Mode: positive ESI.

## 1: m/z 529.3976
strong (>30%): 184.0731 [C9H12O4+•] 104.1067 [C5H14NO+]
medium (5-30%): 529.3989 [C32H53N2O4+ (precursor)] 511.3882 [C32H51N2O3+]
Assignment: Level 4: C32H53N2O4+. Retention 7.8 min.

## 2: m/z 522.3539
strong (>30%): 184.0729 [C5H15NO4P+] 104.1066 [C5H14NO+]
medium (5-30%): 522.3549 [C26H53NO7P+ (precursor)] 504.3445 [C26H51NO6P+]
Assignment: [M+H]+ of LPC 18:1, C26H52NO7P (rule-based lipid annotation). Retention 7.9 min.

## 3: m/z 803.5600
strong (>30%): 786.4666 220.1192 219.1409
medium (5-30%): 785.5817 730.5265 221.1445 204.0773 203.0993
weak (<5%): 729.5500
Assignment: Unknown. Retention 14.1 min.

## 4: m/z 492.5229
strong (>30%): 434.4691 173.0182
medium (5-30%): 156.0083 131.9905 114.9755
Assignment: Not annotated. Retention 10.3 min.

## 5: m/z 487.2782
strong (>30%): 487.2790 [C23H45NaO7P+ (precursor)]
medium (5-30%): 341.3045 [C21H41O3+] 146.9816 [C2H5NaO4P+]
weak (<5%): 443.2525 [C21H41NaO6P+]
Assignment: C23H45NaO7P+; most likely C23H45O7P as [M+Na]+. No structure assigned. Class: Glycerophospholipids. Estimated probability 0.90. Retention 9.0 min.
Candidates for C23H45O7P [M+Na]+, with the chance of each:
- 19% CCCCCCCCCCCCCCCCCC(=O)OCC(O)COP1(=O)OCCO1 (in silico)
- 81% other

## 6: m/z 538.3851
strong (>30%): 184.0730 [C5H15NO4P+] 104.1066 [C5H14NO+]
medium (5-30%): 538.3840 [C27H57NO7P+ (precursor)] 520.3755 [C27H55NO6P+]
Assignment: LPC 19:0, C27H56NO7P, [M+H]+; lysophosphatidylcholine by its class-specific fragments. Retention 10.0 min.

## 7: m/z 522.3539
strong (>30%): 184.0729 [C5H15NO4P+] 104.1066 [C5H14NO+]
medium (5-30%): 522.3549 [C26H53NO7P+ (precursor)] 504.3445 [C26H51NO6P+]
Assignment: [M+H]+ of LPC 18:1, C26H52NO7P (rule-based lipid annotation). Retention 7.8 min.

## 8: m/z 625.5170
strong (>30%): 625.5176 [C41H69O4+ (precursor)] 339.2888 [C21H39O3+] 95.0851 [C7H11+]
medium (5-30%): 393.2992 [C24H41O4+] 269.2259 [C20H29+] 265.2521 [C18H33O+] 247.2414 [C18H31+] 203.1791 [C15H23+] 171.1166 [C13H15+] 161.1321 [C12H17+] 157.1008 [C12H13+] 149.1322 [C11H17+] 147.1166 [C11H15+] 145.1010 [C11H13+] 135.1167 [C10H15+] 133.1010 [C10H13+] 131.0853 [C10H11+] 123.1166 [C9H15+] 121.1009 [C9H13+] 119.0853 [C9H11+] 117.0696 [C9H9+] 111.1165 [C8H15+] 109.1008 [C8H13+] 107.0852 [C8H11+] 105.0696 [C8H9+] 97.1008 [C7H13+] 93.0695 [C7H9+] 91.0537 [C7H7+]
Assignment: C41H69O4+; most likely C41H70O5 as [M+H-H2O]+. No structure assigned. Class: Glycerolipids. Estimated probability 0.98. Retention 15.3 min.

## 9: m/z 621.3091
strong (>30%): 621.3091 [C33H51O7P2+ (precursor)] 509.1848 [C25H35O7P2+] 453.1222 [C21H27O7P2+] 279.1140 [C15H20O3P+] 271.2054 [C19H27O+] 223.0517 [C11H12O3P+]
medium (5-30%): 565.2473 [C29H43O7P2+] 433.1537 [C19H31O7P2+] 397.0602 [C17H19O7P2+] 335.1768 [C19H28O3P+] 243.1741 [C17H23O+] 215.1429 [C15H19O+] 213.1636 [C16H21+] 193.0412 184.0730 159.0804 [C11H11O+]
weak (<5%): 377.0913 [C15H23O7P2+] 297.1244 [C15H22O4P+] 241.1949 [C18H25+]
Assignment: C33H51O7P2+; most likely C33H50O7P2 as [M+H]+. No structure assigned. Class: Benzene and substituted derivatives. Estimated probability 0.96. Retention 12.3 min.
Candidates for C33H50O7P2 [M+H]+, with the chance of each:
- 30% CC(C)(C)c1ccc(OP2OCC3(CO2)COP(=O)(Oc2ccc(C(C)(C)C)cc2C(C)(C)C)OC3)c(C(C)(C)C)c1
- 4% CC(C)(C)c1ccc(OP2(=O)OCC3(CO2)COP(=O)(c2ccc(C(C)(C)C)cc2C(C)(C)C)OC3)c(C(C)(C)C)c1 (in silico)
- 66% other

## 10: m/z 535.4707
strong (>30%): 535.4712 [C34H63O4+ (precursor)] 109.1009 [C8H13+]
medium (5-30%): 253.2523 [C17H33O+] 209.1898 [C14H25O+] 191.1792 [C14H23+] 149.1323 [C11H17+] 135.1167 [C10H15+] 123.1166 [C9H15+] 121.1010 [C9H13+] 111.1166 [C8H15+] 107.0853 [C8H11+] 97.1008 [C7H13+] 95.0851 [C7H11+] 93.0695 [C7H9+]
weak (<5%): 235.2416 [C17H31+] 153.1272 [C10H17O+] 151.1480 [C11H19+] 139.1115 [C9H15O+] 137.1323 [C10H17+] 111.0801 [C7H11O+] 99.0800 [C6H11O+] 97.0645 [C6H9O+]
Assignment: Composition C34H63O4+; not identified further. Class: Glycerolipids. Estimated probability 0.95. Retention 13.8 min.

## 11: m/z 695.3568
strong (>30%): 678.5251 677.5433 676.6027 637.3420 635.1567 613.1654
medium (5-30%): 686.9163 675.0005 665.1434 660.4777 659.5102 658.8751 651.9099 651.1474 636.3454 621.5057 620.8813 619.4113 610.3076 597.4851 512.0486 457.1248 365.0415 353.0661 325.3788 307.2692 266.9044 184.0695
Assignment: No confident match or formula. Retention 9.6 min.

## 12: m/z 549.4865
strong (>30%): 549.4871 [C35H65O4+ (precursor)] 95.0852 [C7H11+]
medium (5-30%): 377.3969 239.2367 [C16H31O+] 237.2213 [C16H29O+] 219.2107 [C16H27+] 149.1324 [C11H17+] 137.1324 [C10H17+] 135.1168 [C10H15+] 123.1167 [C9H15+] 121.1010 [C9H13+] 111.1166 [C8H15+] 109.1010 [C8H13+] 97.1009 [C7H13+]
weak (<5%): 531.4001 395.4068 221.2263 [C16H29+] 177.1639 [C13H21+] 165.1638 [C12H21+] 163.1480 [C12H19+] 153.1274 [C10H17O+] 151.1480 [C11H19+] 139.1117 [C9H15O+] 125.1324 [C9H17+] 111.0802 [C7H11O+] 107.0853 [C8H11+] 93.0696 [C7H9+]
Assignment: Composition C35H65O4+; not identified further. Class: Glycerolipids. Estimated probability 0.99. Retention 14.6 min.

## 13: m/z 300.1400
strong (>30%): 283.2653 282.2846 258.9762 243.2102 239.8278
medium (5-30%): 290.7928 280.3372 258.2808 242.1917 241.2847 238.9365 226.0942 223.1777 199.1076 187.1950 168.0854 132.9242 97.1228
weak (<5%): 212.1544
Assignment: No confident match or formula. Retention 11.4 min.

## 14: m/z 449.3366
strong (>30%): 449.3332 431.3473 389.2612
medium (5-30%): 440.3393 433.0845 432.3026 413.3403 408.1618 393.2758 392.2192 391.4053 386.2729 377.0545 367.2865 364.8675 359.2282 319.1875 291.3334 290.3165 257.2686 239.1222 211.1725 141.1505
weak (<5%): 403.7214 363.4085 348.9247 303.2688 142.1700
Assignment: Unassigned. Retention 10.8 min.

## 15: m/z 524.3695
strong (>30%): 184.0730 [C5H15NO4P+] 104.1067 [C5H14NO+]
medium (5-30%): 524.3702 [C26H55NO7P+ (precursor)] 506.3597 [C26H53NO6P+]
Assignment: Level 3: LPC 18:0 | C26H54NO7P | [M+H]+. The spectrum gives chain length, not branching or attachment site. Retention 9.3 min.

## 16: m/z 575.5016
strong (>30%): 575.5030 [C37H67O4+ (precursor)] 109.1009 [C8H13+] 95.0852 [C7H11+]
medium (5-30%): 263.2368 [C18H31O+] 239.2367 [C16H31O+] 175.1479 [C13H19+] 163.1479 [C12H19+] 161.1323 [C12H17+] 149.1323 [C11H17+] 147.1167 [C11H15+] 137.1323 [C10H17+] 135.1167 [C10H15+] 133.1011 [C10H13+] 123.1167 [C9H15+] 121.1010 [C9H13+] 107.0853 [C8H11+] 97.1008 [C7H13+] 93.0695 [C7H9+]
weak (<5%): 245.2262 [C18H29+] 221.2264 [C16H29+] 189.1637 [C14H21+] 165.1634 [C12H21+] 153.1273 [C10H17O+] 151.1479 [C11H19+] 119.0853 [C9H11+] 111.1166 [C8H15+] 105.0696 [C8H9+] 91.0538 [C7H7+]
Assignment: Composition C37H67O4+; not identified further. Class: Glycerolipids. Estimated probability 0.99. Retention 15.2 min.

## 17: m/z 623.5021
strong (>30%): 623.5033 [C41H67O4+ (precursor)] 131.0853 [C10H11+] 119.0854 [C9H11+] 109.1009 [C8H13+] 105.0696 [C8H9+] 95.0852 [C7H11+] 93.0695 [C7H9+] 91.0538 [C7H7+]
medium (5-30%): 313.2734 [C19H37O3+] 239.2367 [C16H31O+] 201.1639 [C15H21+] 173.1323 [C13H17+] 171.1165 [C13H15+] 161.1324 [C12H17+] 159.1166 [C12H15+] 157.1010 [C12H13+] 147.1166 [C11H15+] 145.1010 [C11H13+] 143.0854 [C11H11+] 137.1325 [C10H17+] 135.1169 [C10H15+] 133.1011 [C10H13+] 129.0697 [C10H9+] 123.1167 [C9H15+] 121.1010 [C9H13+] 117.0696 [C9H9+] 107.0853 [C8H11+] 97.1008 [C7H13+]
Assignment: C41H67O4+; most likely C41H68O5 as [M+H-H2O]+. No structure assigned. Class: Glycerolipids. Estimated probability 0.96. Retention 14.6 min.

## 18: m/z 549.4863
strong (>30%): 549.4868 [C35H65O4+ (precursor)] 95.0851 [C7H11+]
medium (5-30%): 239.2366 [C16H31O+] 237.2212 [C16H29O+] 219.2106 [C16H27+] 209.1897 [C14H25O+] 149.1324 [C11H17+] 137.1322 [C10H17+] 135.1167 [C10H15+] 123.1166 [C9H15+] 121.1010 [C9H13+] 111.1165 [C8H15+] 109.1009 [C8H13+] 97.1008 [C7H13+]
weak (<5%): 377.3969 376.3931 267.2683 [C18H35O+] 191.1791 [C14H23+] 165.1638 [C12H21+] 163.1479 [C12H19+] 153.1272 [C10H17O+] 151.1481 [C11H19+] 139.1112 [C9H15O+] 125.1324 [C9H17+] 111.0803 [C7H11O+] 107.0852 [C8H11+] 99.0800 [C6H11O+] 93.0694 [C7H9+]
Assignment: Composition C35H65O4+; not identified further. Class: Glycerolipids. Estimated probability 0.99. Retention 14.8 min.

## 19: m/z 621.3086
strong (>30%): 621.3094 [C33H51O7P2+ (precursor)] 509.1849 [C25H35O7P2+] 453.1223 [C21H27O7P2+] 279.1140 [C15H20O3P+] 271.2054 [C19H27O+] 223.0517 [C11H12O3P+]
medium (5-30%): 565.2476 [C29H43O7P2+] 433.1537 [C19H31O7P2+] 397.0599 [C17H19O7P2+] 377.0909 [C15H23O7P2+] 335.1768 [C19H28O3P+] 243.1741 [C17H23O+] 215.1429 [C15H19O+] 213.1637 [C16H21+] 193.0411 159.0803 [C11H11O+]
weak (<5%): 297.1248 [C15H22O4P+]
Assignment: C33H51O7P2+; most likely C33H50O7P2 as [M+H]+. No structure assigned. Class: Benzene and substituted derivatives. Estimated probability 0.96. Retention 12.0 min.
Candidates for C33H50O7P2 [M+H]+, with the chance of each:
- 30% CC(C)(C)c1ccc(OP2OCC3(CO2)COP(=O)(Oc2ccc(C(C)(C)C)cc2C(C)(C)C)OC3)c(C(C)(C)C)c1
- 4% CC(C)(C)c1ccc(OP2(=O)OCC3(CO2)COP(=O)(c2ccc(C(C)(C)C)cc2C(C)(C)C)OC3)c(C(C)(C)C)c1 (in silico)
- 66% other

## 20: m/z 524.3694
strong (>30%): 184.0729 [C5H15NO4P+] 104.1066 [C5H14NO+]
medium (5-30%): 524.3703 [C26H55NO7P+ (precursor)] 506.3594 [C26H53NO6P+]
Assignment: lysophosphatidylcholine; LPC 18:0; C26H54NO7P; [M+H]+. Retention 9.1 min.

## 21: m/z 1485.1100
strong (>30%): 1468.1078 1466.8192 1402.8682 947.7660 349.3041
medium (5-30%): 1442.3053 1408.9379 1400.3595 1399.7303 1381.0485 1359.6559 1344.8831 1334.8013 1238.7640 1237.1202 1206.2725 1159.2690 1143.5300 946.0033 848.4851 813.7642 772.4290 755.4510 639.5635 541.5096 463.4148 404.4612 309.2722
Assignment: No annotation. Retention 9.5 min.

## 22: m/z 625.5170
strong (>30%): 625.5180 [C41H69O4+ (precursor)] 339.2891 [C21H39O3+] 95.0852 [C7H11+]
medium (5-30%): 393.2997 [C24H41O4+] 269.2261 [C20H29+] 265.2523 [C18H33O+] 247.2421 [C18H31+] 203.1793 [C15H23+] 171.1167 [C13H15+] 161.1323 [C12H17+] 157.1010 [C12H13+] 149.1324 [C11H17+] 147.1167 [C11H15+] 145.1011 [C11H13+] 135.1167 [C10H15+] 133.1011 [C10H13+] 131.0853 [C10H11+] 123.1167 [C9H15+] 121.1010 [C9H13+] 119.0854 [C9H11+] 117.0696 [C9H9+] 111.1165 [C8H15+] 109.1009 [C8H13+] 107.0853 [C8H11+] 105.0696 [C8H9+] 97.1009 [C7H13+] 93.0695 [C7H9+] 91.0538 [C7H7+]
Assignment: C41H69O4+; most likely C41H70O5 as [M+H-H2O]+. No structure assigned. Class: Glycerolipids. Estimated probability 0.98. Retention 15.5 min.

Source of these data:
Sample origin: Homo sapiens
Mass spectrometer: LTQ Velos ETD
Clinical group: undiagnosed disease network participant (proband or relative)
Method: LC-MS/MS lipidomics, positive mode
Material: blood plasma
Data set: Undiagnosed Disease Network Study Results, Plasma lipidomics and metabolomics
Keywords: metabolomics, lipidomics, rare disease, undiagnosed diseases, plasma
